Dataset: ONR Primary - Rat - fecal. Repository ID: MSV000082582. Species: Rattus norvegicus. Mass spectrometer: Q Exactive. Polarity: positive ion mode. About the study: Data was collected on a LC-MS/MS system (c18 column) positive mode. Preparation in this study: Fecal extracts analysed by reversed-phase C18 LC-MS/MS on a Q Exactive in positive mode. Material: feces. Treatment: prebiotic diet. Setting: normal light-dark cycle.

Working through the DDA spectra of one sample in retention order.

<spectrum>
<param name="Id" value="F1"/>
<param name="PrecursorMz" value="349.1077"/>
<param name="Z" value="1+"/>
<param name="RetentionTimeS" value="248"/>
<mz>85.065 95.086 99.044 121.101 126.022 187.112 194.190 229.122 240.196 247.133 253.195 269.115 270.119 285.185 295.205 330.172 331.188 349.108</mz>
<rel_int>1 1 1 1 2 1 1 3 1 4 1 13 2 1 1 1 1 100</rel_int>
<label>"C5H9O+" "C7H11+" "C5H7O2+" "C9H13+" "" "C13H15O+" "" "C15H17O2+" "" "C15H19O3+" "" "C15H18NaO3+" "" "" "" "" "" "C16H22NaO5S+ precursor"</label>
</spectrum>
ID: Likely formula C16H22O5S ([M+Na]+, ion C16H22NaO5S+). Confidence 0.94.

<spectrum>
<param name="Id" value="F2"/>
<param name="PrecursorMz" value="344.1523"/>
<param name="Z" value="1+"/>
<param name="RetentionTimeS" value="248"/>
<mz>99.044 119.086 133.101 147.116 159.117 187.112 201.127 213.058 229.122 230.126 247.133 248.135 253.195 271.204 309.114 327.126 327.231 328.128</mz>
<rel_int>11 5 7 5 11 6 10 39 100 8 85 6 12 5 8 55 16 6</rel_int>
<label>"C5H7O2+" "C9H11+" "C10H13+" "C11H15+" "C12H15+" "C13H15O+" "C14H17O+" "C10H13O3S+" "C15H17O2+" "" "C15H19O3+" "" "" "" "C16H21O4S+" "C16H23O5S+" "" ""</label>
</spectrum>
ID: Ion formula C16H26NO5S+; adduct and structure open. Confidence 0.96.

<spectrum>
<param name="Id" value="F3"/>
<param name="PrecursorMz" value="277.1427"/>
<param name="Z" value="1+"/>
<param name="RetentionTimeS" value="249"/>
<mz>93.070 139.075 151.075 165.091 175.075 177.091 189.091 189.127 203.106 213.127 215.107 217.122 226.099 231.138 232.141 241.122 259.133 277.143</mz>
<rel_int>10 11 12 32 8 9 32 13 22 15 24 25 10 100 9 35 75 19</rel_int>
<label>"C7H9+" "C8H11O2+" "C9H11O2+" "C10H13O2+" "C11H11O2+" "C11H13O2+" "C12H13O2+" "C13H17O+" "C13H15O2+" "C15H17O+" "C14H15O2+" "C14H17O2+" "C15H14O2+•" "C15H19O2+" "" "C16H17O2+" "C16H19O3+" "C16H21O4+ precursor"</label>
</spectrum>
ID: Likely formula C16H20O4 ([M+H]+, ion C16H21O4+). Confidence 0.85.
Structure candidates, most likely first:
- CC1=C(C)C(=O)C(CCC2(C)CCC(=O)O2)=C(C)C1=O as [M+H]+ (21%)
- CC(=CCC1=C(C)C(=O)C(C)=C(C)C1=O)CCC(=O)O as [M+H]+ (16%)
- Tocopheronic acid, CC1=C(C)C(=O)C(CCC(C)(O)CCC(=O)O)=C(C)C1=O as [M+H-H2O]+ (7%)
- other (56%)

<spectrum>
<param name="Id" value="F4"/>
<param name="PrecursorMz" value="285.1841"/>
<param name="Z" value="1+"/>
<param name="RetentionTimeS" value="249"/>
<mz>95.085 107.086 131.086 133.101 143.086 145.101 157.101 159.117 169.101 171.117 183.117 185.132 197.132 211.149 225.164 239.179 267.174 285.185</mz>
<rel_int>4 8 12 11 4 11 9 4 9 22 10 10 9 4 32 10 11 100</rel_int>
<label>"C7H11+" "C8H11+" "C10H11+" "C10H13+" "C11H11+" "C11H13+" "C12H13+" "C12H15+" "C13H13+" "C13H15+" "C14H15+" "C14H17+" "C15H17+" "C16H19+" "C17H21+" "C18H23+" "C19H23O+" "C19H25O2+ precursor"</label>
</spectrum>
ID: Ion formula C19H25O2+; adduct and structure open. Confidence 0.99.

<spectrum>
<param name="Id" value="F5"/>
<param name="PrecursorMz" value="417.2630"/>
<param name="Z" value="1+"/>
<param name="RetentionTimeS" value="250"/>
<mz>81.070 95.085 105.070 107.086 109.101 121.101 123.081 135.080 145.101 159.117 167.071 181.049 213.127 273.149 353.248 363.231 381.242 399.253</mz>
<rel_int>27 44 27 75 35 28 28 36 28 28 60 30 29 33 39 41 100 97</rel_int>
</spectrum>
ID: Not annotated.

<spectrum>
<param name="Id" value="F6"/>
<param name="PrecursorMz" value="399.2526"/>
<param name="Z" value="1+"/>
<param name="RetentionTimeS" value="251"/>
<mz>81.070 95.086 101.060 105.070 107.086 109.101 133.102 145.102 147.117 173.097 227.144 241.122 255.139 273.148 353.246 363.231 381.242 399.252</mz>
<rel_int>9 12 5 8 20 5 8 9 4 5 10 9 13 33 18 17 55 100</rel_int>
<label>"C6H9+" "C7H11+" "C5H9O2+" "C8H9+" "C8H11+" "C8H13+" "C10H13+" "C11H13+" "C11H15+" "C12H13O+" "" "C16H17O2+" "C17H19O2+" "C17H21O3+" "C24H33O2+" "C25H31O2+" "C25H33O3+" "C25H35O4+ precursor"</label>
</spectrum>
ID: Ion formula C25H35O4+; adduct and structure open. Class: Prenol lipids. Confidence 1.00.

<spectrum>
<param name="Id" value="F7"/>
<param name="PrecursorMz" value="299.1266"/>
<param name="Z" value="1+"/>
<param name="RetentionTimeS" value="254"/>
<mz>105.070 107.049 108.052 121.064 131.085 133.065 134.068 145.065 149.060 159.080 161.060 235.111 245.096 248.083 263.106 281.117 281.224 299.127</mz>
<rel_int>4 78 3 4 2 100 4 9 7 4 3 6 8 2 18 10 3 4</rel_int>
<label>"C8H9+" "C7H7O+ (*Cc1cccc(O)c1)" "" "C8H9O+" "" "C9H9O+" "" "C10H9O+" "C9H9O2+" "C11H11O+" "C10H9O2+" "C17H15O+" "C18H13O+" "" "C18H15O2+" "C18H17O3+" "" "C18H19O4+ precursor"</label>
</spectrum>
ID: Neutral formula C18H18O4 ([M+H]+); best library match Enterolactone, SMILES c1ccc(CC2C(=O)OCC2Cc2cccc(O)c2)cc1O.

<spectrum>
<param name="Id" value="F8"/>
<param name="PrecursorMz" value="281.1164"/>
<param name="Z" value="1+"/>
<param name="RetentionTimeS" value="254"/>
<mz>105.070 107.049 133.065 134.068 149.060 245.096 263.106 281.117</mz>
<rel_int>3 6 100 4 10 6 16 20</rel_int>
<label>"" "C7H7O+" "C9H9O+" "" "C9H9O2+" "C18H13O+" "C18H15O2+" "C18H17O3+ precursor"</label>
</spectrum>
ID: Ion formula C18H17O3+; adduct and structure open. Class: Furanoid lignans. Confidence 0.98.

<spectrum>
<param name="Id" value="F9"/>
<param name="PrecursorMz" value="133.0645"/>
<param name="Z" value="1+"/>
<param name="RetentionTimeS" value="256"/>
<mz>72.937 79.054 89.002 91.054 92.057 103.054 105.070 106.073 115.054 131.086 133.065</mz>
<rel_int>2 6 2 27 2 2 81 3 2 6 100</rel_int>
<label>"" "C6H7+" "" "C7H7+" "" "" "C8H9+" "" "" "" "C9H9O+ precursor"</label>
</spectrum>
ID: Ion formula C9H9O+; adduct and structure open. Confidence 1.00.

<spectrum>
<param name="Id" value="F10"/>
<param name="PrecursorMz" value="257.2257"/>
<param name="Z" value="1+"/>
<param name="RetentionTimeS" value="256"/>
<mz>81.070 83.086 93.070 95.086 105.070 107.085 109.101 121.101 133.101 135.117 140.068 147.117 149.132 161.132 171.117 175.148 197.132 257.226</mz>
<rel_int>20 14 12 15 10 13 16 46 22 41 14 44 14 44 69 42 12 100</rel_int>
<label>"C6H9+" "C6H11+" "C7H9+" "C7H11+" "C8H9+" "C8H11+" "C8H13+" "C9H13+" "C10H13+" "C10H15+" "" "C11H15+" "C11H17+" "C12H17+" "C13H15+" "C13H19+" "" "C19H29+ precursor"</label>
</spectrum>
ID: Ion formula C19H29+; adduct and structure open. Confidence 1.00.
Structure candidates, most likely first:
- Androstane-3,17-diol, CC12CCC3C(CCC4CC(O)CCC43C)C1CCC2O as [M+H-2H2O]+ (8%)
- CC12CCCC1C1CC=C3CC(O)CCC3(C)C1CC2 as [M+H-H2O]+ (8%)
- CC12CCCC=C1CCC1C2CCC2(C)C(O)CCC12 as [M+H-H2O]+ (8%)
- other (76%)

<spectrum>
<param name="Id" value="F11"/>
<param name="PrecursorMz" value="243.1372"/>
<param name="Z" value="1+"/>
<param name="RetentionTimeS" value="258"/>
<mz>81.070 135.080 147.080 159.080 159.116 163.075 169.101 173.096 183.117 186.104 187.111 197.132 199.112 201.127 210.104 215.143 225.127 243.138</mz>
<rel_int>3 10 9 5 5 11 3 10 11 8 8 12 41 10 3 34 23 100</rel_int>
<label>"C6H9+" "C9H11O+" "C10H11O+" "C11H11O+" "C12H15+" "C10H11O2+" "C13H13+" "C12H13O+" "C14H15+" "C13H14O+•" "C13H15O+" "C15H17+" "C14H15O+" "C14H17O+" "" "C15H19O+" "C16H17O+" "C16H19O2+ precursor"</label>
</spectrum>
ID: Ion formula C16H19O2+; adduct and structure open. Confidence 1.00.

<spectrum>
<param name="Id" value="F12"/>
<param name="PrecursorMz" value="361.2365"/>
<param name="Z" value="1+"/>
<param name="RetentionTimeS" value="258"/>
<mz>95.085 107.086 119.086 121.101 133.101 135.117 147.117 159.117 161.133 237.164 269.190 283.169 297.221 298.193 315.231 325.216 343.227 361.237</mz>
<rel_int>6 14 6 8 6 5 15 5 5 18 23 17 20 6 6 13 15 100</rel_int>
<label>"C7H11+" "C8H11+" "C9H11+" "C9H13+" "C10H13+" "C10H15+" "C11H15+" "C12H15+" "C12H17+" "" "C19H25O+" "C19H23O2+" "C21H29O+" "C20H26O2+•" "C21H31O2+" "C22H29O2+" "C22H31O3+" "C22H33O4+ precursor"</label>
</spectrum>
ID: Ion formula C22H33O4+; adduct and structure open. Confidence 1.00.

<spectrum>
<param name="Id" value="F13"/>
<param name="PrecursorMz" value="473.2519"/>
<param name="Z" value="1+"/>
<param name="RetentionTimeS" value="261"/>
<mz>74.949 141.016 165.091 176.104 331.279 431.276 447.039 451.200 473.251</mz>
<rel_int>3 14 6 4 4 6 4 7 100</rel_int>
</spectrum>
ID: Not annotated.

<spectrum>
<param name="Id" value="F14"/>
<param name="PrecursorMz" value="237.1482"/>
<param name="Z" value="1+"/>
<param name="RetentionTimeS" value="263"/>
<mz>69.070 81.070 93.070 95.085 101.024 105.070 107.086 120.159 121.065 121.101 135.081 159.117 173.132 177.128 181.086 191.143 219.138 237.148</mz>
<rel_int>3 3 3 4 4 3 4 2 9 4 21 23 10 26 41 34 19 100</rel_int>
<label>"C5H9+" "C6H9+" "C7H9+" "C7H11+" "C4H5O3+" "C8H9+" "C8H11+" "" "C8H9O+" "C9H13+" "C9H11O+" "C12H15+" "C13H17+" "C12H17O+" "C10H13O3+" "C13H19O+" "C14H19O2+" "C14H21O3+ precursor"</label>
</spectrum>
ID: Ion formula C14H21O3+; adduct and structure open. Confidence 1.00.

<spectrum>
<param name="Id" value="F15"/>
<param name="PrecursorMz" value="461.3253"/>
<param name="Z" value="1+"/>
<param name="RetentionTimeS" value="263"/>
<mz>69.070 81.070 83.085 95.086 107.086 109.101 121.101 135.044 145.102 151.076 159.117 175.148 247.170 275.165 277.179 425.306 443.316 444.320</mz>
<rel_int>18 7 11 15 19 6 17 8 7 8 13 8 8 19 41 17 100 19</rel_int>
<label>"C5H9+" "C6H9+" "C6H11+" "C7H11+" "C8H11+" "C8H13+" "C9H13+" "C8H7O2+" "C11H13+" "C9H11O2+" "C12H15+" "C13H19+" "" "C17H23O3+" "C17H25O3+" "C28H41O3+" "C28H43O4+" ""</label>
</spectrum>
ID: Ion formula C28H45O5+; adduct and structure open. Confidence 0.99.

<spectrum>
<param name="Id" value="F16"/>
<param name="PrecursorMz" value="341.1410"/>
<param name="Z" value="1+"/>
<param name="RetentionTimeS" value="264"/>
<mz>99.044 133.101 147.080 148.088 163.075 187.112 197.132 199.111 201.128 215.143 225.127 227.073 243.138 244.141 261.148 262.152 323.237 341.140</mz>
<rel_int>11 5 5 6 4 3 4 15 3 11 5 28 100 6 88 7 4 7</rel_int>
<label>"C5H7O2+" "C10H13+" "C10H11O+" "" "C10H11O2+" "" "" "C14H15O+" "" "C15H19O+" "C16H17O+" "C11H15O3S+" "C16H19O2+" "" "C16H21O3+" "" "" "C17H25O5S+ precursor"</label>
</spectrum>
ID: Ion formula C17H25O5S+; adduct and structure open. This ion alone may not settle the call. Confidence 0.93.

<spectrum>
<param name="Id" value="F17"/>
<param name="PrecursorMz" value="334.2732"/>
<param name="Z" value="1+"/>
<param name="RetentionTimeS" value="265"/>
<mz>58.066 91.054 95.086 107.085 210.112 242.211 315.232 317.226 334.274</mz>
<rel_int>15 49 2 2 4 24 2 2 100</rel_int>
<label>"C3H8N+" "C7H7+" "" "" "" "C14H28NO2+" "" "" "C21H36NO2+ precursor"</label>
</spectrum>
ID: Likely formula C21H36NO2 ([M]+, ion C21H36NO2+). Class: Benzene and substituted derivatives. Confidence 0.93.
Structure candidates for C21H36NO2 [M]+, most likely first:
- C[N+](C)(CCCCCCCCCCCC(=O)O)Cc1ccccc1 (in silico) (22%)
- other (78%)

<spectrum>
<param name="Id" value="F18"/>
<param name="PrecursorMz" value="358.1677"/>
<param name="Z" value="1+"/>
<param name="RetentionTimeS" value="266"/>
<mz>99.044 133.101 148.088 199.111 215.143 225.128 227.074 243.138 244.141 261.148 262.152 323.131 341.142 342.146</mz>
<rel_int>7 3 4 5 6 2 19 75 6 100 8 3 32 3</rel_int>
<label>"C5H7O2+" "" "" "C14H15O+" "C15H19O+" "" "C11H15O3S+" "C16H19O2+" "" "C16H21O3+" "" "" "C17H25O5S+" ""</label>
</spectrum>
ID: Ion formula C17H28NO5S+; adduct and structure open. Confidence 0.97.

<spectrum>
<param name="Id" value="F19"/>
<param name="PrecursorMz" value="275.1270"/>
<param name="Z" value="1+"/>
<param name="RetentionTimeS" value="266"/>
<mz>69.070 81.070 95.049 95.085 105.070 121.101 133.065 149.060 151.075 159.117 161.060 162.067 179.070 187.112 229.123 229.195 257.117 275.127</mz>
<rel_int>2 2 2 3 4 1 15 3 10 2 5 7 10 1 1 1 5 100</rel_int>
<label>"C5H9+" "C6H9+" "C6H7O+" "C7H11+" "C8H9+" "C9H13+" "C9H9O+" "C9H9O2+" "C9H11O2+" "C12H15+" "C10H9O2+" "C10H10O2+•" "C10H11O3+" "C13H15O+" "C15H17O2+" "" "C16H17O3+" "C16H19O4+ precursor"</label>
</spectrum>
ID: Ion formula C16H19O4+; adduct and structure open. Confidence 1.00.

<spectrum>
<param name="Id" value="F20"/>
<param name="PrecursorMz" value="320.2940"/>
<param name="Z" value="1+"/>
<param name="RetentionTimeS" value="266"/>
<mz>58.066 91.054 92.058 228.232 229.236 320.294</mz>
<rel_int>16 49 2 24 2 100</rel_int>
<label>"C3H8N+" "C7H7+" "" "C14H30NO+" "" "C21H38NO+ precursor"</label>
</spectrum>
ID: Likely formula C21H38NO ([M]+, ion C21H38NO+). Confidence 0.95.
Structure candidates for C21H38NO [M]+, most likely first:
- benzyl-(12-hydroxydodecyl)-dimethylazanium, C[N+](C)(CCCCCCCCCCCCO)Cc1ccccc1 (48%)
- benzyl-(2-hydroxydodecyl)-dimethylazanium, CCCCCCCCCCC(O)C[N+](C)(C)Cc1ccccc1 (12%)
- benzyl-(11-hydroxydodecyl)-dimethylazanium, CC(O)CCCCCCCCCC[N+](C)(C)Cc1ccccc1 (10%)
- other (30%)

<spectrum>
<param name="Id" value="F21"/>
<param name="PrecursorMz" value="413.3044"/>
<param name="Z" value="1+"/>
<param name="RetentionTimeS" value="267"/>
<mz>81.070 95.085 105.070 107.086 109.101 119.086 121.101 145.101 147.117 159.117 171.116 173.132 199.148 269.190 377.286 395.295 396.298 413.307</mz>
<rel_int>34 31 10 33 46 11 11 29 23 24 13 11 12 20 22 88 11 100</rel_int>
<label>"C6H9+" "C7H11+" "C8H9+" "C8H11+" "C8H13+" "C9H11+" "C9H13+" "C11H13+" "C11H15+" "C12H15+" "C13H15+" "C13H17+" "C15H19+" "C19H25O+" "" "C27H39O2+" "" "C27H41O3+ precursor"</label>
</spectrum>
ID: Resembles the [M+H-H2O]+ spectrum of 9-acetyl-17-hydroxy-10,14-dimethyl-20-oxahexacyclo[11.9.0.0<2,10>.0<4,9>.0<14, 19>.0<19,21>]docosane (CC(=O)C12CCCCC1CC1C3CC4OC45CC(O)CCC5(C)C3CCC12C, m/z 369.2788); the precursor differs by +C2H4O. Ion formula C27H41O3+. Treat the relationship as a lead only.

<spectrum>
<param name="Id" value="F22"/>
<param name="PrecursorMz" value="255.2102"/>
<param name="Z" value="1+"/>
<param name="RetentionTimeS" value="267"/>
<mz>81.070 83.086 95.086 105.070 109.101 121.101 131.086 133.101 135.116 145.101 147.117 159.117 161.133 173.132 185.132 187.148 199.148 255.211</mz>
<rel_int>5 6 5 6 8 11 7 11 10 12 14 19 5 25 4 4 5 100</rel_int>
<label>"C6H9+" "C6H11+" "C7H11+" "C8H9+" "C8H13+" "C9H13+" "C10H11+" "C10H13+" "C10H15+" "C11H13+" "C11H15+" "C12H15+" "C12H17+" "C13H17+" "C14H17+" "C14H19+" "C15H19+" "C19H27+ precursor"</label>
</spectrum>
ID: Ion formula C19H27+; adduct and structure open. Class: Steroids and steroid derivatives. Confidence 1.00.

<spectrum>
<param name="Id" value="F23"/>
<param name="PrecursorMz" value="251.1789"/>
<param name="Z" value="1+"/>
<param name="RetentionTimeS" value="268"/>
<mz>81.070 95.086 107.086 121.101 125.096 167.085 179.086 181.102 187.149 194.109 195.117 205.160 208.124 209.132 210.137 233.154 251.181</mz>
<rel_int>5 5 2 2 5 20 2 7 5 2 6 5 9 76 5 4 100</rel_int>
<label>"C6H9+" "C7H11+" "" "" "" "C13H11+" "" "C14H13+" "" "" "C15H15+" "" "C16H16+•" "C16H17+" "" "" "C19H23+ precursor"</label>
</spectrum>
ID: Ion formula C19H23+; adduct and structure open. Confidence 1.00.

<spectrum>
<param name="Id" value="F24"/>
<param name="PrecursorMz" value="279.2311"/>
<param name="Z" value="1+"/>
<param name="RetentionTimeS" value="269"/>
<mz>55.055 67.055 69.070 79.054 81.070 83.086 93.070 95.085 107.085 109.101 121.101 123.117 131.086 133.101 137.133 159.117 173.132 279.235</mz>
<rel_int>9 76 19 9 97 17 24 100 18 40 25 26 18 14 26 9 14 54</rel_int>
<label>"C4H7+" "C5H7+" "C5H9+" "C6H7+" "C6H9+" "C6H11+" "C7H9+" "C7H11+" "C8H11+" "C8H13+" "C9H13+" "C9H15+" "C10H11+" "C10H13+" "C10H17+" "" "" ""</label>
</spectrum>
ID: C18H30O2, seen as [M+H]+: FA 18:3. Belongs to fatty acid.

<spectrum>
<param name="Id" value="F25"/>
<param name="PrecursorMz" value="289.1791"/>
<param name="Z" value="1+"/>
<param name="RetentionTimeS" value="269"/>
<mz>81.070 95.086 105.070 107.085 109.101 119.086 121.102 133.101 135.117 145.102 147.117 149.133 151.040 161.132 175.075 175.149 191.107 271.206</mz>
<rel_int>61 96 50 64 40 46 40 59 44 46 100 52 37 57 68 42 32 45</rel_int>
<label>"C6H9+" "C7H11+" "C8H9+" "C8H11+" "C8H13+" "C9H11+" "C9H13+" "C10H13+" "C10H15+" "C11H13+" "C11H15+" "C11H17+" "C8H7O3+" "C12H17+" "C11H11O2+" "C13H19+" "C12H15O2+" ""</label>
</spectrum>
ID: Ion formula C18H25O3+; adduct and structure open. Confidence 1.00.

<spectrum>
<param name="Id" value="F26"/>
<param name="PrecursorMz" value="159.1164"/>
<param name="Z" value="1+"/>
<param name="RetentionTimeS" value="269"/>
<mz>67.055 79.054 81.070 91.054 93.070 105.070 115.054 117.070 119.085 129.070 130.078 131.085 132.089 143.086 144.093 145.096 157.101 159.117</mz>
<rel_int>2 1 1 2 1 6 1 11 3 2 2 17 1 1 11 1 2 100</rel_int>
<label>"C5H7+" "C6H7+" "C6H9+" "C7H7+" "C7H9+" "C8H9+" "C9H7+" "C9H9+" "C9H11+" "C10H9+" "C10H10+•" "C10H11+" "" "C11H11+" "C11H12+•" "" "" "C12H15+ precursor"</label>
</spectrum>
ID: Ion formula C12H15+; adduct and structure open. Confidence 1.00.

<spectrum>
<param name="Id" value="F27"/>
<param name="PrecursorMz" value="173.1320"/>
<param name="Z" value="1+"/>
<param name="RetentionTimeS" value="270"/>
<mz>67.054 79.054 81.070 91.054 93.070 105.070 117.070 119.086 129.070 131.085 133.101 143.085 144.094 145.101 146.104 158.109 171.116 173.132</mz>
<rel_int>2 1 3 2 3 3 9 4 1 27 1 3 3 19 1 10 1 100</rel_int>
<label>"C5H7+" "C6H7+" "C6H9+" "C7H7+" "C7H9+" "C8H9+" "C9H9+" "C9H11+" "C10H9+" "C10H11+" "" "C11H11+" "" "C11H13+" "" "C12H14+•" "" "C13H17+ precursor"</label>
</spectrum>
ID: Ion formula C13H17+; adduct and structure open. Confidence 1.00.

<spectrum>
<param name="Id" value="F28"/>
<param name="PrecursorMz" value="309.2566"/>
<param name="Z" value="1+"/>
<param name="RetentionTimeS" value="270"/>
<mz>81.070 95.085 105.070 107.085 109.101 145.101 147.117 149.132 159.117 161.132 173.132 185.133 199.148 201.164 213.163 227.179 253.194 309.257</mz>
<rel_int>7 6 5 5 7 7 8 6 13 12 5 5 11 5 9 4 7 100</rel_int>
<label>"C6H9+" "C7H11+" "C8H9+" "C8H11+" "C8H13+" "C11H13+" "C11H15+" "C11H17+" "C12H15+" "C12H17+" "C13H17+" "C14H17+" "C15H19+" "C15H21+" "C16H21+" "C17H23+" "C19H25+" "C23H33+ precursor"</label>
</spectrum>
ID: Ion formula C23H33+; adduct and structure open. This ion alone may not settle the call. Confidence 0.91.

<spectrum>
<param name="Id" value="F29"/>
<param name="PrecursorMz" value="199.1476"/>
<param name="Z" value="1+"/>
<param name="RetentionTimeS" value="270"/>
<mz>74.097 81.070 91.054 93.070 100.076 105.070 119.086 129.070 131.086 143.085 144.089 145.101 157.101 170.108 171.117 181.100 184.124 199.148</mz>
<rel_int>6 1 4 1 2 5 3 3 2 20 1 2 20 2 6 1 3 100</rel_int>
<label>"" "C6H9+" "C7H7+" "C7H9+" "" "C8H9+" "C9H11+" "C10H9+" "C10H11+" "C11H11+" "" "C11H13+" "C12H13+" "" "C13H15+" "" "C14H16+•" "C15H19+ precursor"</label>
</spectrum>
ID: Ion formula C15H19+; adduct and structure open. Confidence 1.00.
